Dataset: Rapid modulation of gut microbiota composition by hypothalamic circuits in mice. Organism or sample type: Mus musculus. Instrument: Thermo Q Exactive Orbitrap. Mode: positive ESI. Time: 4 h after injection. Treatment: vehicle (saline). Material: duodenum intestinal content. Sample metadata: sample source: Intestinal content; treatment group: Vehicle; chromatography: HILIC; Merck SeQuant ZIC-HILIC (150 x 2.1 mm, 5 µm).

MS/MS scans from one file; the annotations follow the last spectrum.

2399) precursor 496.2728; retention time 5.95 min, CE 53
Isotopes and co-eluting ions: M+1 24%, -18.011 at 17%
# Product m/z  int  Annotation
55.055  8  C4H7+
67.054  10  C5H7+
79.054  9  C6H7+
81.070  8  C6H9+
91.054  19  C7H7+
92.004  5
93.070  9  C7H9+
95.049  7  C6H7O+
95.086  6  C7H11+
105.070  17  C8H9+
119.086  8  C9H11+
126.022  21  C2H8NO3S+
128.062  13  C10H8+•
129.070  7  C10H9+
131.086  6  C10H11+
141.070  10  C11H9+
142.078  10  C11H10+•
143.086  10  C11H11+
145.101  5  C11H13+
153.070  7  C12H9+
154.077  6  C12H10+•
155.086  9  C12H11+
157.101  10  C12H13+
165.070  6  C13H9+
167.086  6  C13H11+
169.101  8  C13H13+
179.086  6  C14H11+
183.117  8  C14H15+
199.148  7  C15H19+
209.133  8  C16H17+
227.143  7  C16H19O+
235.148  8  C18H19+
335.238  6  C24H31O+
460.252  7  C26H38NO4S+ (2 H2O lost)
478.263  16  C26H40NO5S+ (H2O lost)
496.273  100  C26H42NO6S+ precursor
2465) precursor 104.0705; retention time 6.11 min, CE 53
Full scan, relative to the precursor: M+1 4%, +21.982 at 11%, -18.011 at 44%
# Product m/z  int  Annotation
58.066  100  C3H8N+ (CH2O2 lost)
60.081  8  C3H10N+ (CO2 lost)
104.071  16  C4H10NO2+ precursor
2481) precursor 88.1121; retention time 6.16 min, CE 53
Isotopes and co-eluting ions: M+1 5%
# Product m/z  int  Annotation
70.065  10
72.081  100  C4H10N+ (CH4 lost)
2508) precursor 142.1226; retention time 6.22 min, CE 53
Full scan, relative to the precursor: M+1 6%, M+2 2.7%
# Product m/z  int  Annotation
56.050  8  C3H6N+ (C5H10O lost)
84.081  100  C5H10N+ (C3H6O lost)
101.079  5
142.123  9  C8H16NO+ precursor
2528) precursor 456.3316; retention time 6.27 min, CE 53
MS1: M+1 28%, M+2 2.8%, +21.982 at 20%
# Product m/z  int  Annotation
55.055  8  C4H7+
57.034  6  C3H5O+
60.081  12  C3H10N+
67.054  13  C5H7+
69.070  5  C5H9+
79.054  11  C6H7+
81.070  9  C6H9+
84.081  6  C5H10N+
85.028  100  C4H5O2+
91.054  4  C7H7+
92.002  14
93.070  7  C7H9+
144.103  5  C7H14NO2+
456.333  99  C25H46NO6+ precursor
2529) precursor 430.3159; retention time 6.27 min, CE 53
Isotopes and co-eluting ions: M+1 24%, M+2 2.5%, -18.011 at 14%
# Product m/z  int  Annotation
55.055  5  C4H7+
57.034  4  C3H5O+
60.081  11  C3H10N+
81.070  5  C6H9+
85.029  100  C4H5O2+
92.003  5
430.317  85  C23H44NO6+ precursor
2549) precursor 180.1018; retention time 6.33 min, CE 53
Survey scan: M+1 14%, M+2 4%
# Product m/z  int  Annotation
67.054  3  C5H7+
80.050  3  C5H6N+
87.027  2
91.054  3  C7H7+ (C3H7NO2 lost)
92.003  3
109.052  3  C6H7NO+•
118.065  4  C8H8N+ (C2H6O2 lost)
119.073  5  C8H9N+•
133.052  15  C8H7NO+•
134.096  4  C9H12N+ (CH2O2 lost)
144.081  3  C10H10N+ (2 H2O lost)
147.068  2  C9H9NO+•
162.091  6  C10H12NO+ (H2O lost)
172.073  2
180.102  100  C10H14NO2+ precursor
2575) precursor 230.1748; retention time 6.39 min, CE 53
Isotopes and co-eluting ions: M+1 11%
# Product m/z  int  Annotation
58.065  11  C3H8N+
70.065  14  C4H8N+
86.097  24  C5H12N+
126.128  32  C8H16N+
132.102  5  C6H14NO2+ (C6H10O lost)
172.133  100  C9H18NO2+ (C3H6O lost)
172.887  4
2591) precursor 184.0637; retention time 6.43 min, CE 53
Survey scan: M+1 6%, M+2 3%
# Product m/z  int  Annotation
58.065  8  C3H8N+
60.081  31  C3H10N+
86.096  5  C5H12N+ (H2O4S lost)
104.107  100  C5H14NO+ (SO3 lost)
184.064  47  C5H14NO4S+ precursor
2596) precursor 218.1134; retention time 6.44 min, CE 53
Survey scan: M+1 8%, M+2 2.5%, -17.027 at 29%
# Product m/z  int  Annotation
70.065  100  C4H8N+
92.004  10
113.071  30  C5H9N2O+
114.055  23  C5H8NO2+
115.087  10  C5H11N2O+
159.077  33  C6H11N2O3+ (C2H5NO lost)
183.077  5  C8H11N2O3+ (H2O + NH3 lost)
201.088  21  C8H13N2O4+ (NH3 lost)
2597) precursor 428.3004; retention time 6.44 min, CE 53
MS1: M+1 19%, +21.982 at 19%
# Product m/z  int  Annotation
55.055  5  C4H7+
60.038  5
60.081  18  C3H10N+
67.054  12  C5H7+
69.070  6  C5H9+
73.925  5
79.054  6  C6H7+
81.070  8  C6H9+
85.029  90  C4H5O2+
91.054  8  C7H7+
91.999  10
92.005  15
99.905  6
119.086  7  C9H11+
141.067  6
172.096  6  C8H14NO3+
428.301  100  C23H42NO6+ precursor
2639) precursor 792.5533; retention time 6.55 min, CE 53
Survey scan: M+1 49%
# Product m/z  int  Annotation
55.055  16  C4H7+
57.070  24  C4H9+
65.039  14  C5H5+
67.054  43  C5H7+
69.070  6  C5H9+
71.086  9  C5H11+
77.039  3  C6H5+
79.054  41  C6H7+
81.070  20  C6H9+
83.086  3  C6H11+
88.061  4
91.054  74  C7H7+
92.003  4
93.070  13  C7H9+
95.049  27  C6H7O+
95.086  13  C7H11+
98.984  7  H4O4P+
103.055  4  C8H7+
105.045  11
105.070  18  C8H9+
109.101  3  C8H13+
115.054  11  C9H7+
116.062  4
117.070  13  C9H9+
119.086  4  C9H11+
128.063  9
129.070  9  C10H9+
131.086  7  C10H11+
141.071  4  C11H9+
651.535  79  C43H71O4+
780.557  4
792.554  100  C45H79NO8P+ precursor

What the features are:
2399 (496.2728): Tentative composition C26H42NO6S+. Another ion of the same compound would help confirm this.
2465 (104.0705): Ion formula C4H10NO2+; adduct and structure open. Class: Carboxylic acids and derivatives.
Structure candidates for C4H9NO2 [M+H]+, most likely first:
Dimethylglycine, CN(C)CC(=O)O: 0.07
N-Ethylglycine, CCNCC(=O)O: 0.05
2-aminobutyric acid, CCC(N)C(=O)O: 0.04
3-amino-1-hydroxybutan-2-one, CC(N)C(=O)CO: 0.03
none of these: 0.81
2481 (88.1121): Ion formula C5H14N+; adduct and structure open. Class: Organonitrogen compounds.
Structure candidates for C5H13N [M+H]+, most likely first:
N,N-Dimethylisopropylamine, CC(C)N(C)C: 0.07
N,N-dimethylpropan-1-amine, CCCN(C)C: 0.04
none of these: 0.89
2508 (142.1226): C8H16NO+; most likely C8H15NO as [M+H]+. No structure assigned.
Structure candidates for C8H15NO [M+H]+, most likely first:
Pelletierine, CC(=O)CC1CCCCN1: 0.42
Hygrine, CC(=O)CC1CCCN1C: 0.07
3-prop-2-enoxypiperidine, C=CCOC1CCCNC1: 0.05
none of these: 0.46
2528 (456.3316): CAR 18:2;O2, C25H45NO6, [M+H]+; acylcarnitine by its class-specific fragments. Only the carbons, unsaturation and extra oxygens of the chain are known.
2529 (430.3159): Lipid: CAR 16:1;O2 (C23H43NO6, [M+H]+). The places of the oxygens and of any double bond are not determined.
2549 (180.1018): C10H14NO2+; most likely C10H13NO2 as [M+H]+. No structure assigned.
2575 (230.1748): C12H24NO3+; most likely C12H23NO3 as [M+H]+. No structure assigned. Class: Carboxylic acids and derivatives.
Structure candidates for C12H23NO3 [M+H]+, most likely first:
4-methyl-2-[(2-methyl-4-oxopentan-2-yl)amino]pentanoic acid, CC(=O)CC(C)(C)NC(CC(C)C)C(=O)O: 0.08
CCC(C)C(NC(C)(C)CC(C)=O)C(=O)O (in silico): 0.05
none of these: 0.87
2591 (184.0637): Ion formula C5H14NO4S+; adduct and structure open. Class: Organic sulfuric acids and derivatives.
2596 (218.1134): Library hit: Acetylcitrulline; C8H15N3O4; [M+H]+; CC(=O)NC(CCCNC(N)=O)C(=O)O. Compound class: Carboxylic acids and derivatives.
2597 (428.3004): acylcarnitine; CAR 16:2;O2; C23H41NO6; [M+H]+. The places of the oxygens and of any double bond are not determined.
2639 (792.5533): PE 40:6, C45H78NO8P, [M+H]+; phosphatidylethanolamine by its class-specific fragments. Sum composition; the individual chains are not resolved.
